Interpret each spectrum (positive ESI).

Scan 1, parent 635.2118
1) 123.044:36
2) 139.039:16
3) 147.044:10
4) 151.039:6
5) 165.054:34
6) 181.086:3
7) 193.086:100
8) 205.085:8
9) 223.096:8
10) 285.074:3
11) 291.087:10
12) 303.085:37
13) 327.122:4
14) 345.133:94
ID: Ion C34H35O12+, likely [M+H]+ of C34H34O12; structure open. Eluted at 5.9 min.
Peaks: 123.044 C7H7O2+; 139.039 C7H7O3+; 147.044 C9H7O2+; 151.039 C8H7O3+; 165.054 C9H9O3+; 193.086 C11H13O3+; 205.085 C12H13O3+; 223.096 C12H15O4+; 291.087 C15H15O6+; 303.085 C16H15O6+; 345.133 C19H21O6+

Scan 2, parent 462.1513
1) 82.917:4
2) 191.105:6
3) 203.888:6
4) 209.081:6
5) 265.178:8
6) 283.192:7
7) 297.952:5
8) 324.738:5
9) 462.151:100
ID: No annotation. Eluted at 5.9 min.

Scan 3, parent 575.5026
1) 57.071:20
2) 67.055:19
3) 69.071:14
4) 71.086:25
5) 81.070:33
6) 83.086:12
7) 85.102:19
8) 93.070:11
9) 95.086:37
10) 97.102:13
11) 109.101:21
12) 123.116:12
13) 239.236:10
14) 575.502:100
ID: Ion C37H67O4+, likely [M+H-H2O]+ of C37H68O5; structure open. Likely class: Glycerolipids. Eluted at 6.3 min.
Peaks: 57.071 C4H9+; 67.055 C5H7+; 69.071 C5H9+; 71.086 C5H11+; 81.070 C6H9+; 83.086 C6H11+; 85.102 C6H13+; 93.070 C7H9+; 95.086 C7H11+; 97.102 C7H13+; 109.101 C8H13+; 123.116 C9H15+; 239.236 C16H31O+; 575.502 C37H67O4+ precursor

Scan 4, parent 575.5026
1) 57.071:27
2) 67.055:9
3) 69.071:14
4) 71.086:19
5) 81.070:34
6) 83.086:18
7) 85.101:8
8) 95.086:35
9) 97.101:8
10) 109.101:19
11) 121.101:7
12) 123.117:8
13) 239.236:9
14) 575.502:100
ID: Ion C37H67O4+, likely [M+H-H2O]+ of C37H68O5; structure open. Eluted at 6.4 min.
Peaks: 57.071 C4H9+; 67.055 C5H7+; 69.071 C5H9+; 71.086 C5H11+; 81.070 C6H9+; 83.086 C6H11+; 85.101 C6H13+; 95.086 C7H11+; 97.101 C7H13+; 109.101 C8H13+; 121.101 C9H13+; 123.117 C9H15+; 575.502 C37H67O4+ precursor

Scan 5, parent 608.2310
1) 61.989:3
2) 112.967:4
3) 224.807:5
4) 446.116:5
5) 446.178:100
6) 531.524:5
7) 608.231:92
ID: No annotation. Eluted at 5.8 min.

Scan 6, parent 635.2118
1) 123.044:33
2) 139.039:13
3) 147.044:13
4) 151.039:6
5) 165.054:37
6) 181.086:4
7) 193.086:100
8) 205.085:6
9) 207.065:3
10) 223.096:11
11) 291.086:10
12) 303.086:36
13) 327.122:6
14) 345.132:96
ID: Ion C34H35O12+, likely [M+H]+ of C34H34O12; structure open. Eluted at 6.0 min.
Peaks: 123.044 C7H7O2+; 139.039 C7H7O3+; 147.044 C9H7O2+; 151.039 C8H7O3+; 165.054 C9H9O3+; 181.086 C10H13O3+; 193.086 C11H13O3+; 205.085 C12H13O3+; 223.096 C12H15O4+; 291.086 C15H15O6+; 303.086 C16H15O6+; 327.122 C19H19O5+; 345.132 C19H21O6+

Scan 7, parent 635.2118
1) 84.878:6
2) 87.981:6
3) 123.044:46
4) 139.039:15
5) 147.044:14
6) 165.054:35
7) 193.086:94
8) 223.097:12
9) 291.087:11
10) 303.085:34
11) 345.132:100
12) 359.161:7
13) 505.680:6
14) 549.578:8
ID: Ion C34H35O12+, likely [M+H]+ of C34H34O12; structure open. Eluted at 6.0 min.
Peaks: 123.044 C7H7O2+; 139.039 C7H7O3+; 147.044 C9H7O2+; 165.054 C9H9O3+; 193.086 C11H13O3+; 223.097 C12H15O4+; 291.087 C15H15O6+; 345.132 C19H21O6+

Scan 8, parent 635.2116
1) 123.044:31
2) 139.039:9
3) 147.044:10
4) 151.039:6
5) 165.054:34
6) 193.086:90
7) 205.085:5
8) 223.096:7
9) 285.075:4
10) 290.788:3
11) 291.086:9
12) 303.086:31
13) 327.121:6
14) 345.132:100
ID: Ion C34H35O12+, likely [M+H]+ of C34H34O12; structure open. Eluted at 6.0 min.
Peaks: 123.044 C7H7O2+; 139.039 C7H7O3+; 147.044 C9H7O2+; 151.039 C8H7O3+; 165.054 C9H9O3+; 193.086 C11H13O3+; 205.085 C12H13O3+; 223.096 C12H15O4+; 291.086 C15H15O6+; 303.086 C16H15O6+; 345.132 C19H21O6+

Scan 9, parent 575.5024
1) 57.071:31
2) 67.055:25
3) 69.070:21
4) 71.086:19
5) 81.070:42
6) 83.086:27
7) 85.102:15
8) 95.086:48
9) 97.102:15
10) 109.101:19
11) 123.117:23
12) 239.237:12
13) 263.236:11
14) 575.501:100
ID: Ion C37H67O4+, likely [M+H-H2O]+ of C37H68O5; structure open. Likely class: Glycerolipids. Eluted at 6.4 min.
Peaks: 57.071 C4H9+; 67.055 C5H7+; 69.070 C5H9+; 71.086 C5H11+; 81.070 C6H9+; 83.086 C6H11+; 85.102 C6H13+; 95.086 C7H11+; 97.102 C7H13+; 109.101 C8H13+; 123.117 C9H15+; 239.237 C16H31O+; 263.236 C18H31O+; 575.501 C37H67O4+ precursor

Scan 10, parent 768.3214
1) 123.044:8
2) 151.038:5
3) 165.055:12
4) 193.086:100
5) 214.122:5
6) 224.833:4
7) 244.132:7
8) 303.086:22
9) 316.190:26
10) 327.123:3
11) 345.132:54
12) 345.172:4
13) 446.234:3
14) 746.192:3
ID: No confident match or formula. Eluted at 6.0 min.

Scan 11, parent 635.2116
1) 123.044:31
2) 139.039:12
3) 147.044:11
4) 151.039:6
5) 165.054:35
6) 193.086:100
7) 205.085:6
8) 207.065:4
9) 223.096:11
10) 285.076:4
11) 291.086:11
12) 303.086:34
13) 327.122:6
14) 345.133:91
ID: Ion C34H35O12+, likely [M+H]+ of C34H34O12; structure open. Eluted at 6.0 min.
Peaks: 123.044 C7H7O2+; 139.039 C7H7O3+; 147.044 C9H7O2+; 151.039 C8H7O3+; 165.054 C9H9O3+; 193.086 C11H13O3+; 205.085 C12H13O3+; 223.096 C12H15O4+; 291.086 C15H15O6+; 303.086 C16H15O6+; 327.122 C19H19O5+; 345.133 C19H21O6+

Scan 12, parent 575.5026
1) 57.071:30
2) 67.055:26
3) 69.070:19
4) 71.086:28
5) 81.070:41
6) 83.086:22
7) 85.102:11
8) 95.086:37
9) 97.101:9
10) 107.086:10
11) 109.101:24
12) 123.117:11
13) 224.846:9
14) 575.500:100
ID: Formula only (level 4): ion C37H67O4+; adduct uncertain. Eluted at 6.4 min.
Peaks: 57.071 C4H9+; 67.055 C5H7+; 69.070 C5H9+; 71.086 C5H11+; 81.070 C6H9+; 83.086 C6H11+; 85.102 C6H13+; 95.086 C7H11+; 97.101 C7H13+; 107.086 C8H11+; 109.101 C8H13+; 123.117 C9H15+; 575.500 C37H67O4+ precursor

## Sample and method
Organism: Arctostaphylos uva-ursi
Mass spectrometer: Orbitrap Fusion
Run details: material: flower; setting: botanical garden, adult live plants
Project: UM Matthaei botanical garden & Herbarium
